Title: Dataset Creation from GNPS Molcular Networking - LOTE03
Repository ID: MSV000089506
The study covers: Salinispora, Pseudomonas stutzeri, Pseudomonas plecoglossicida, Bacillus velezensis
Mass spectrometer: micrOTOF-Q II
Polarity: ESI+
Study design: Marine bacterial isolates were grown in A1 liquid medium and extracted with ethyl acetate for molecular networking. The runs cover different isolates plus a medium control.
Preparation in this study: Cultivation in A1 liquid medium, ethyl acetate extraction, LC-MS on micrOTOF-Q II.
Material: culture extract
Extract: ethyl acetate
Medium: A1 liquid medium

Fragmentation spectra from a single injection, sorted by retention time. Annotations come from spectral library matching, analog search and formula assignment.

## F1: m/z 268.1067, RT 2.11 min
136.0620/100 C5H6N5+ (C5H8O4 lost)
119.0322/63
108.0416/31
137.0504/30
268.1098/22
110.0510/19
122.0707/15 C6H8N3+ (C4H6N2O4 lost)
123.0738/12
94.0374/10
126.0566/9 C6H8NO2+ (C4H6N4O2 lost)
109.0555/7
120.0412/7
95.0758/7
113.0304/7
138.0843/7
116.0790/5
125.0865/5
146.0534/5
209.1385/5
118.0734/5
107.0348/5
124.0784/5
C10H14N5O4+; most likely C10H13N5O4 as [M+H]+. No structure assigned.
Candidates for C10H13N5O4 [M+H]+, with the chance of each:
  Adenosine, Nc1ncnc2c1ncn2C1OC(CO)C(O)C1O: 0.22
  2-(hydroxymethyl)-5-(2-imino-1H-purin-9-yl)oxolane-3,4-diol, N=c1nc2c(c[nH]1)ncn2C1OC(CO)C(O)C1O: 0.04
  other: 0.74

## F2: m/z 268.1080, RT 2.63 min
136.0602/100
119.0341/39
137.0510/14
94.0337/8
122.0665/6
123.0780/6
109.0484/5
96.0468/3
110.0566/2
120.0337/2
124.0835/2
C10H14N5O4+; most likely C10H13N5O4 as [M+H]+. No structure assigned.
Candidates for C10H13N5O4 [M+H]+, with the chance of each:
  Adenosine, Nc1ncnc2c1ncn2C1OC(CO)C(O)C1O: 0.30
  Nc1ncnc2c1ncn2C(CO)OC(C=O)CO: 0.05
  4-(6-aminopurin-9-yl)-2-(hydroxymethyl)oxolane-3,4-diol, Nc1ncnc2c1ncn2C1(O)COC(CO)C1O: 0.05
  2-(hydroxymethyl)-5-(2-imino-1H-purin-9-yl)oxolane-3,4-diol, N=c1nc2c(c[nH]1)ncn2C1OC(CO)C(O)C1O: 0.03
  other: 0.57

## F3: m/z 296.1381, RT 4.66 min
296.1349/100 C12H18N5O4+ (precursor)
164.0932/62 C7H10N5+ (C5H8O4 lost)
121.0476/30
120.0440/19 C7H6NO+ (C5H12N4O3 lost)
122.0581/9
123.0654/9
149.0691/8
108.0497/6
119.0306/5
94.0318/5
165.0997/4
106.0388/2
110.0700/2
115.0361/2
135.0576/2
137.0764/2
148.0643/2
93.0271/1
279.1185/1
97.0218/1
C12H18N5O4+; most likely C12H17N5O4 as [M+H]+. No structure assigned.
Candidates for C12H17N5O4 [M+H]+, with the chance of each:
  N6,N6-Dimethyladenosine, CN(C)c1ncnc2c1ncn2C1OC(CO)C(O)C1O: 0.30
  other: 0.70

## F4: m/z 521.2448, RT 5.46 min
261.1236/100 C14H17N2O3+
107.0463/57 C2H7N2O3+
262.1239/21 C18H16NO+
136.0740/18
113.0694/10 C5H9N2O+
108.0496/4
154.0744/4
155.0822/3
263.1227/3
119.0458/3
283.1080/3
98.0548/2
Ion formula C28H33N4O6+; adduct and structure open. Class: Carboxylic acids and derivatives.

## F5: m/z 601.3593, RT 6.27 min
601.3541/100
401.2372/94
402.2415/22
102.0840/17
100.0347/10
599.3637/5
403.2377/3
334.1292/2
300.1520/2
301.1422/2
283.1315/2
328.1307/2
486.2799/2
C27H49N6O9+; most likely C27H48N6O9 as [M+H]+. No structure assigned. Class: Macrolactams.
Candidates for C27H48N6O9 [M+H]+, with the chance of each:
  deferrioxamine E, O=C1CCC(O)=NCCCCCN(O)C(=O)CCC(O)=NCCCCCN(O)C(=O)CCC(O)=NCCCCCN1O: 0.30
  other: 0.70

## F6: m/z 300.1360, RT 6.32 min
300.1339/100
283.1059/99 C16H15N2O3+ (NH3 lost)
255.1139/78 C15H15N2O2+ (CH3NO lost)
284.1108/20
256.1107/17 C14H14N3O2+ (C2H4O lost)
121.0608/5 C3H9N2O3+ (C13H9N lost)
282.1290/4
102.0873/3
270.1168/3
100.0324/2
298.1320/2
257.1238/2
266.1008/2
182.0826/2
C16H18N3O3+; most likely C16H17N3O3 as [M+H]+. No structure assigned.

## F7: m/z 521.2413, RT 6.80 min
120.0780/100 C3H10N3O2+
261.1234/53 C14H17N2O3+
262.1266/13
121.0798/9
103.0495/5 C3H7N2O2+
170.0834/5
160.1112/4 C11H14N+
114.0514/4
263.1306/2
187.1272/2
Ion formula C28H33N4O6+; adduct and structure open.

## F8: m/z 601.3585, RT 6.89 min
601.3540/100 C27H49N6O9+ (precursor)
401.2385/79
102.0871/20
402.2389/19
100.0335/11
483.2322/4 C23H35N2O9+ (C4H14N4 lost)
403.2452/3
516.2620/3 C22H38N5O9+ (C5H11N lost)
319.2261/3
283.1176/3
583.3453/2
127.0499/2
C27H49N6O9+; most likely C27H48N6O9 as [M+H]+. No structure assigned.
Candidates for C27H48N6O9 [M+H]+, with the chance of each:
  deferrioxamine E, O=C1CCC(O)=NCCCCCN(O)C(=O)CCC(O)=NCCCCCN(O)C(=O)CCC(O)=NCCCCCN1O: 0.30
  other: 0.70

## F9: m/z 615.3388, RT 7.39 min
615.3331/100 C37H42F3N4O+ (precursor)
597.3251/74 C37H40F3N4+ (H2O lost)
401.2402/67
102.0853/37
500.2679/22
100.0352/20 C2H5F3N+
598.3239/20
397.2087/19
599.3398/15
300.1654/12 C15H21F3N3+
402.2414/11
415.2202/10
501.2808/9
382.2090/8
279.1013/8
483.2340/6
301.1501/6
399.2060/6 C24H26F3N2+
355.1458/6
417.2360/6
359.0593/6
353.0843/6 C21H10FN4O+
C37H42F3N4O+ fits the precursor and fragments; [M+H]+ of C37H41F3N4O. Structure not assigned.

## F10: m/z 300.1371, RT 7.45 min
282.1221/100 C16H16N3O2+ (H2O lost)
283.1143/54
130.0617/38 C4H8N3O2+ (C12H10O lost)
132.0453/9 C8H6NO+ (C8H12N2O2 lost)
113.0674/7
284.1170/7
120.0763/6 C3H10N3O2+ (C13H8O lost)
157.0760/6 C10H9N2+ (C6H9NO3 lost)
128.0496/5 C9H6N+ (C7H12N2O3 lost)
103.0469/5
254.1264/5 C15H16N3O+ (CH2O2 lost)
118.0581/4
146.0558/4
131.0676/4
121.0278/3
255.1208/3
272.1372/3
139.0846/3
261.1184/3
106.0632/3
104.0511/3
115.0487/3
C16H18N3O3+; most likely C16H17N3O3 as [M+H]+. No structure assigned.
Candidates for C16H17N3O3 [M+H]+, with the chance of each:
  O=C1C2CC3(O)c4ccccc4NC3N2C(=O)C2CCCN12: 0.48
  other: 0.52

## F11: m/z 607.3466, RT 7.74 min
607.3420/100 C27H48N6NaO8+ (precursor)
307.2108/5
507.3241/2
335.2039/2
389.2105/1
504.2701/1
508.3269/1
309.2162/1
563.3546/1 C26H48N6NaO6+ (CO2 lost)
361.2222/1
589.3325/1 C27H46N6NaO7+ (H2O lost)
292.1929/1 C17H26NO3+
463.3247/1
308.2119/1
407.2232/1
417.2373/1
405.2115/1
363.2377/1
391.1377/1
461.2513/1
293.1703/1
C27H48N6NaO8+; most likely C27H48N6O8 as [M+Na]+. No structure assigned. Class: Macrolactams.
Candidates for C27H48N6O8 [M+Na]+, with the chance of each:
  dehydroxynocardamine, O=C1CCC(O)=NCCCCCN=C(O)CCC(O)=NCCCCCN(O)C(=O)CCC(O)=NCCCCCN1O: 0.30
  other: 0.70

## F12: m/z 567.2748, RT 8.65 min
130.0637/100 C9H8N+
284.1398/78 C16H18N3O2+
285.1422/18
131.0671/8
132.0787/4
125.0673/3
Ion formula C32H35N6O4+; adduct and structure open.

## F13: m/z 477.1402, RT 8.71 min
327.0894/100
357.0985/65 C19H17O7+ (C4H8O4 lost)
441.1190/59 C23H21O9+ (2 H2O lost)
381.0965/59 C21H17O7+ (C2H8O4 lost)
423.1106/55 C23H19O8+ (3 H2O lost)
328.0862/37
411.1069/27 C22H19O8+ (CH6O3 lost)
312.0700/26
338.0804/19
284.1327/18
315.0841/16 C17H15O6+ (C6H10O5 lost)
459.1227/15
342.0693/15
310.0684/14
282.0544/13
424.1263/13
324.0711/13
297.0685/12
367.1180/12 C21H19O6+ (C2H6O5 lost)
442.1248/12
405.0968/11 C23H17O7+ (H8O4 lost)
313.0721/10
C23H25O11+; most likely C23H24O11 as [M+H]+. No structure assigned.

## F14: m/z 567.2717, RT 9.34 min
130.0650/100 C9H8N+
284.1413/64
285.1431/16
131.0664/16
132.0781/7
170.0627/5
125.0684/3
159.0934/3
Ion formula C32H35N6O4+; adduct and structure open.

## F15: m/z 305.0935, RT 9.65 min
259.0864/100 C17H11N2O+ (CH2O2 lost)
305.0927/98 C18H13N2O3+ (precursor)
277.0964/83 C17H13N2O2+ (CO lost)
287.0824/29 C18H11N2O2+ (H2O lost)
258.0780/28
260.0898/20
278.1000/15
288.0862/6
300.1115/4
303.2099/3
103.0445/2
105.0726/2
C18H13N2O3+; most likely C18H12N2O3 as [M+H]+. No structure assigned.
Candidates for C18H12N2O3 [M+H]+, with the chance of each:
  O=C(O)c1cc2c([nH]c3ccccc32)c(-c2ccc(O)cc2)n1: 0.47
  O=C(O)c1cc2c([nH]c3ccccc32)c(-c2cccc(O)c2)n1: 0.13
  6-phenoxy-9H-pyrido[3,4-b]indole-3-carboxylic acid, O=C(O)c1cc2c(cn1)[nH]c1ccc(Oc3ccccc3)cc12: 0.05
  other: 0.35

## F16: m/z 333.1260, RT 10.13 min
333.1237/100 C20H17N2O3+ (precursor)
273.1010/27 C18H13N2O+ (C2H4O2 lost)
315.1141/23 C20H15N2O2+ (H2O lost)
274.1083/7
316.1133/6
331.1153/4
287.1218/3
128.0470/2
331.2076/2
288.1065/1
275.1142/1
269.1143/1
130.0722/1
245.1160/1
271.1003/1
272.0777/1
257.1306/1
129.0263/1
286.0989/1
258.1145/1
218.0845/1
304.0988/1
C20H17N2O3+; most likely C20H16N2O3 as [M+H]+. No structure assigned.

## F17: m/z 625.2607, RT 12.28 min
488.1719/100 C28H26NO7+ (C8H11NO lost)
489.1736/35
460.1743/29
323.0925/18 C19H15O5+
282.0867/14
121.0618/12 C3H9N2O3+
291.0660/9 C18H11O4+
461.1808/8 C31H25O4+ (C5H12N2O4 lost)
265.0835/8
490.1724/7
297.1079/5 C13H17N2O6+
625.2535/4 C36H37N2O8+ (precursor)
283.0901/4
364.1299/4
324.0983/4
294.0652/3
263.0757/3
280.0667/3
103.0503/2
623.3316/2
295.0988/2
C36H37N2O8+; most likely C36H36N2O8 as [M+H]+. No structure assigned.
Candidates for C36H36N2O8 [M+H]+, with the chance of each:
  Cannabisin D, COc1cc(C2c3cc(O)c(OC)cc3C=C(C(=O)NCCc3ccc(O)cc3)C2C(=O)NCCc2ccc(O)cc2)ccc1O: 0.11
  COc1cc(C2c3cc(O)c(OC)cc3C(=CC(=O)NCCc3ccc(O)cc3)C2C(=O)NCCc2ccc(O)cc2)ccc1O: 0.05
  Grossamide or its isomer, COc1cc(C2Oc3c(OC)cc(C=CC(=O)NCCc4ccc(O)cc4)cc3C2C(=O)NCCc2ccc(O)cc2)ccc1O: 0.03
  COc1cc(C=C(C(=O)NCCc2ccc(O)cc2)C(=Cc2ccc(O)c(OC)c2)C(=O)NCCc2ccc(O)cc2)ccc1O: 0.03
  other: 0.78

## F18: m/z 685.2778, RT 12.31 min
548.1921/100
351.0877/53
520.2068/31
383.1175/31
549.2069/29
401.2382/24
285.1732/18
294.0658/16
342.1164/16
263.0782/16
323.0950/15
521.1800/15
352.0935/11
357.1419/11
121.0559/9 C4H7F2N2+
683.3950/8
683.2605/8
291.0675/8
265.0780/8
384.1395/8
411.0891/8
338.0611/7
C36H40F3N2O8+ fits the precursor and fragments; [M+H]+ of C36H39F3N2O8. Structure not assigned.

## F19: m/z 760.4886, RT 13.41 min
383.3326/100 C27H43O+
401.3383/83 C27H45O2+
545.3819/41
384.3340/28
402.3464/21
546.3843/14
325.1121/13 C12H21O10+
563.3959/8 C33H55O7+ (C6H15NO6 lost)
365.3224/6 C27H41+
403.3492/4
581.3940/4 C29H57O11+ (C10H13NO2 lost)
743.4384/4
133.0981/3
275.2189/3
527.3680/3
97.0244/3
398.3447/3
744.4423/2
385.3395/2
564.3864/2
366.3307/2
109.0978/2
C39H70NO13+; most likely C39H66O13 as [M+NH4]+. No structure assigned.

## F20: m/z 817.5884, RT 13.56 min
355.2630/100 C24H35O2+
373.2741/89 C24H37O3+
356.2678/59
374.2784/50
391.2874/21 C24H39O4+
392.2879/13
357.2689/9
375.2788/9
800.5779/6
337.2549/6
338.2527/3
319.2504/3
396.0708/3
393.2877/2
Ion formula C48H81O10+; adduct and structure open. Class: Steroids and steroid derivatives.
Candidates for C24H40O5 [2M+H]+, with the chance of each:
  cholic acid, CC(CCC(=O)O)C1CCC2C3C(O)CC4CC(O)CCC4(C)C3CC(O)C12C: 0.30
  other: 0.70

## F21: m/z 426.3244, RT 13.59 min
355.2641/100 C24H35O2+ (H9NO3 lost)
373.2750/24 C24H37O3+ (2 H2O + NH3 lost)
356.2667/23
337.2526/9 C24H33O+ (H11NO4 lost)
105.0687/6
374.2776/5
107.0848/4
319.2426/3
357.2748/3
119.0846/2
C24H40O5, [M+NH4]+: cholic acid or an isomer (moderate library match). CC(CCC(=O)O)C1CCC2C3C(O)CC4CC(O)CCC4(C)C3CC(O)C12C

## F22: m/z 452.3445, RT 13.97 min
398.3036/100 C26H40NO2+ (3 H2O lost)
399.3074/29
416.3214/18 C26H42NO3+ (2 H2O lost)
337.2568/15 C24H33O+ (C2H13NO4 lost)
434.3257/6 C26H44NO4+ (H2O lost)
400.3120/4
319.2451/4
417.3108/4
338.2577/3
286.1029/2
450.2489/2
381.2892/2
C26H46NO5+; most likely C26H45NO5 as [M+H]+. No structure assigned.

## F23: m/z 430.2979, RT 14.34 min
412.2893/100 C26H38NO3+ (H2O lost)
337.2558/50 C24H33O+ (C2H7NO3 lost)
319.2417/29 C24H31+ (C2H9NO4 lost)
413.2890/26
428.2791/15
397.2048/11
105.0599/10
292.1070/10
327.0990/10
346.1689/9
373.1599/9
414.2701/8
316.1448/8
394.2643/8
298.0820/8
96.0369/8
129.0744/7
269.0952/7
283.1377/7
313.2085/7
346.2442/7
271.0723/7
Ion formula C26H40NO4+; adduct and structure open.

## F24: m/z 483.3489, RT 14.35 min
412.2859/100 C26H38NO3+ (H9NO3 lost)
430.2953/55 C26H40NO4+ (2 H2O + NH3 lost)
413.2892/26
337.2509/20
431.3002/14
448.3043/12 C26H42NO5+ (H2O + NH3 lost)
466.3151/9 C26H44NO6+ (NH3 lost)
414.2902/6
338.2558/5
105.0654/4 C3H9N2O2+
319.2431/4 C24H31+ (C2H16N2O6 lost)
449.3079/3
119.0838/3
467.3136/2
432.2996/2
glycocholic acid, CC(CCC(=O)NCC(=O)O)C1CCC2C3C(O)CC4CC(O)CCC4(C)C3CC(O)C12C or a close isomer (C26H43NO6, [M+NH4]+). Class: Steroids and steroid derivatives.
Candidates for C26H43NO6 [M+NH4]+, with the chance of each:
  glycocholic acid, CC(CCC(=O)NCC(=O)O)C1CCC2C3C(O)CC4CC(O)CCC4(C)C3CC(O)C12C: 0.36
  CC(CCC(=O)NCC(=O)O)C1CCC2C3(O)CCC4CC(O)CCC4(C)C3CC(O)C12C: 0.15
  glycohyocholic acid, CC(CCC(=O)NCC(=O)O)C1CCC2C3C(O)C(O)C4CC(O)CCC4(C)C3CCC12C: 0.13
  CC(CCC(=O)NCC(=O)O)C1CCC2C3CC(O)C4CC(O)CCC4(C)C3CC(O)C12C: 0.12
  other: 0.24

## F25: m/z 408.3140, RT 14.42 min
354.2802/100 C24H36NO+ (3 H2O lost)
337.2532/53 C24H33O+ (H9NO3 lost)
355.2815/26
319.2416/18 C24H31+ (H11NO4 lost)
372.2904/16 C24H38NO2+ (2 H2O lost)
105.0676/12
338.2564/12
119.0823/10
107.0821/7
100.0704/5
131.0835/4
320.2458/4
295.2235/4
145.1018/3
143.0855/3
133.0983/3
373.2909/3
356.2870/3
109.0983/3
91.0471/3
157.1022/3
95.0793/3
C24H42NO4+; most likely C24H41NO4 as [M+H]+. No structure assigned.
Candidates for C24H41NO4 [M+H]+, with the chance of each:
  CC(CCC(N)=O)C1CCC2C3C(O)CC4CC(O)CCC4(C)C3CC(O)C12C: 0.17
  CC(CCC(N)=O)C1CCC2C3C(O)C(O)C4CC(O)CCC4(C)C3CCC12C (in silico): 0.03
  other: 0.80
